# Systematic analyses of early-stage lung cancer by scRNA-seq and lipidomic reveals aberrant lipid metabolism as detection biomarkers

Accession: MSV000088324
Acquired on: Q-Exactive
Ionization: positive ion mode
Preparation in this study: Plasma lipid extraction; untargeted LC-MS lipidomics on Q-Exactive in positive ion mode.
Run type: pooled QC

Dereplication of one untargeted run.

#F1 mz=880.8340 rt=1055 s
>50%: 91.930, 579.535 [C37H71O4+]
15-50%: 71.086 [C5H11+], 81.071 [C6H9+], 83.086 [C6H11+], 85.102 [C6H13+], 95.086 [C7H11+], 184.073, 580.540, 607.567 [C39H75O4+]
ID: Precursor ion composition C55H110NO6+; no structure assigned.

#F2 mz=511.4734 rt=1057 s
>50%: 57.071 [C4H9+], 71.086 [C5H11+], 85.102 [C6H13+]
15-50%: 101.060 [C5H9O2+], 111.045 [C6H7O2+], 129.055 [C6H9O3+], 147.066 [C6H11O4+], 311.259 [C19H35O3+]
4-15%: 99.118 [C7H15+], 469.330
ID: Ion formula C32H63O4+; adduct and structure open. Likely class: Fatty Acyls. Confidence 0.99.

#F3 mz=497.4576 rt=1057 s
>50%: 57.071 [C4H9+], 71.086 [C5H11+], 85.102 [C6H13+]
15-50%: 101.060 [C5H9O2+], 111.045 [C6H7O2+], 129.055 [C6H9O3+], 147.066 [C6H11O4+]
4-15%: 99.118 [C7H15+], 297.243 [C18H33O3+], 311.259 [C19H35O3+]
ID: Ion formula C31H61O4+; adduct and structure open. Likely class: Fatty Acyls. Confidence 0.99.
